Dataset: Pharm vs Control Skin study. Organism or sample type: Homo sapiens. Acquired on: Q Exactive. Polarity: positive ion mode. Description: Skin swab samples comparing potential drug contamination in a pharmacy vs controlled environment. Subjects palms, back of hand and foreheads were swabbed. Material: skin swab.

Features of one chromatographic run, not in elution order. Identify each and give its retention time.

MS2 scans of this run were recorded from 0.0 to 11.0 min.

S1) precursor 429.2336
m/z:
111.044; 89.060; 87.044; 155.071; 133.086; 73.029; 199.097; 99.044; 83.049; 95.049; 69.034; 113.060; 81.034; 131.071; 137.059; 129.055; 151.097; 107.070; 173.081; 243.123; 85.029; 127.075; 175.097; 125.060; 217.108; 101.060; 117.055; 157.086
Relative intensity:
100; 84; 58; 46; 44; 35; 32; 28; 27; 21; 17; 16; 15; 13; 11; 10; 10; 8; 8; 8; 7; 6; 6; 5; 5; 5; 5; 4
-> C18H37O11+; most likely C18H36O11 as [M+H]+. No structure assigned. Class: Organooxygen compounds. tR 2.0 min.
Fragment ions: 217.108 = C10H17O5+; 199.097 = C10H15O4+; 175.097 = C8H15O4+; 173.081 = C8H13O4+; 157.086 = C8H13O3+; 155.071 = C8H11O3+; 151.097 = C6H15O4+; 137.059 = C8H9O2+; 133.086 = C6H13O3+; 131.071 = C6H11O3+; 129.055 = C6H9O3+; 127.075 = C7H11O2+; 125.060 = C7H9O2+; 117.055 = C5H9O3+; 113.060 = C6H9O2+; 111.044 = C6H7O2+; 107.070 = C4H11O3+; 101.060 = C5H9O2+; 99.044 = C5H7O2+; 95.049 = C6H7O+; 89.060 = C4H9O2+; 87.044 = C4H7O2+; 85.029 = C4H5O2+; 83.049 = C5H7O+; 81.034 = C5H5O+; 73.029 = C3H5O2+; 69.034 = C4H5O+

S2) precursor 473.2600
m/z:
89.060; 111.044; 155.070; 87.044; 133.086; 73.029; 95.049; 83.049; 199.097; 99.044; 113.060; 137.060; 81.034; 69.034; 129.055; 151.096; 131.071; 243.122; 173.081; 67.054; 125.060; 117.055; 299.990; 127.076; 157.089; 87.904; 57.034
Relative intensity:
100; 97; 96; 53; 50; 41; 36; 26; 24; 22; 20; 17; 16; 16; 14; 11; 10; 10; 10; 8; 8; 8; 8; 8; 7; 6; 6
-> C20H41O12+; most likely C20H40O12 as [M+H]+. No structure assigned. Class: Organooxygen compounds. tR 2.1 min.
Fragment ions: 243.122 = C12H19O5+; 199.097 = C10H15O4+; 173.081 = C8H13O4+; 155.070 = C8H11O3+; 151.096 = C6H15O4+; 137.060 = C8H9O2+; 133.086 = C6H13O3+; 131.071 = C6H11O3+; 129.055 = C6H9O3+; 127.076 = C7H11O2+; 125.060 = C7H9O2+; 117.055 = C5H9O3+; 113.060 = C6H9O2+; 111.044 = C6H7O2+; 99.044 = C5H7O2+; 95.049 = C6H7O+; 89.060 = C4H9O2+; 87.044 = C4H7O2+; 83.049 = C5H7O+; 81.034 = C5H5O+; 73.029 = C3H5O2+; 69.034 = C4H5O+; 67.054 = C5H7+; 57.034 = C3H5O+

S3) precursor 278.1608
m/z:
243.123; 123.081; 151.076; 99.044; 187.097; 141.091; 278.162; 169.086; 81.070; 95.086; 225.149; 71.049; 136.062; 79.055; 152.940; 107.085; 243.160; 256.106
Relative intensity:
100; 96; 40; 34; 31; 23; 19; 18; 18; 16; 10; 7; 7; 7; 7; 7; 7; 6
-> C12H24NO6+; most likely C12H20O6 as [M+NH4]+. No structure assigned. tR 2.3 min.
Fragment ions: 278.162 = C12H24NO6+ (precursor); 243.123 = C12H19O5+ (H2O + NH3 lost); 187.097 = C9H15O4+ (C3H9NO2 lost); 169.086 = C9H13O3+ (C3H11NO3 lost); 151.076 = C9H11O2+ (C3H13NO4 lost); 141.091 = C8H13O2+ (C4H11NO4 lost); 123.081 = C8H11O+ (C4H13NO5 lost); 99.044 = C5H7O2+ (C7H17NO4 lost); 95.086 = C7H11+ (C5H13NO6 lost); 81.070 = C6H9+ (C6H15NO6 lost); 79.055 = C6H7+ (C6H17NO6 lost); 71.049 = C4H7O+

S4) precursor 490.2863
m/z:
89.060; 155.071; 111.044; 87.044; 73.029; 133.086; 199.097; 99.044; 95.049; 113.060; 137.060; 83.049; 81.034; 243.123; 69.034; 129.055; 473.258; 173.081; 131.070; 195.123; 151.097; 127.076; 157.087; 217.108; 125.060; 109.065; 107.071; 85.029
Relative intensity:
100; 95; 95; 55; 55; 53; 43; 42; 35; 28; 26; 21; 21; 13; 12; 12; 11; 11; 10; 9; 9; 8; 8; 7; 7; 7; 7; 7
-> C20H44NO12+; most likely C20H40O12 as [M+NH4]+. No structure assigned. tR 2.1 min.
Fragment ions: 243.123 = C12H19O5+; 217.108 = C10H17O5+; 199.097 = C10H15O4+; 195.123 = C8H19O5+; 173.081 = C8H13O4+; 157.087 = C8H13O3+; 155.071 = C8H11O3+; 151.097 = C6H15O4+; 137.060 = C8H9O2+; 133.086 = C6H13O3+; 131.070 = C6H11O3+; 129.055 = C6H9O3+; 127.076 = C7H11O2+; 125.060 = C7H9O2+; 113.060 = C6H9O2+; 111.044 = C6H7O2+; 109.065 = C7H9O+; 107.071 = C4H11O3+; 99.044 = C5H7O2+; 95.049 = C6H7O+; 89.060 = C4H9O2+; 87.044 = C4H7O2+; 85.029 = C4H5O2+; 83.049 = C5H7O+; 81.034 = C5H5O+; 73.029 = C3H5O2+; 69.034 = C4H5O+

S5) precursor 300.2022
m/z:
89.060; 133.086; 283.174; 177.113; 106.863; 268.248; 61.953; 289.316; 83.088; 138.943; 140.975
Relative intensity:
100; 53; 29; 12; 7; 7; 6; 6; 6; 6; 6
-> Ion formula C12H30NO7+; adduct and structure open. Another ion of the same compound would help confirm this. tR 1.4 min.
Fragment ions: 133.086 = C6H13O3+ (C6H17NO4 lost); 89.060 = C4H9O2+
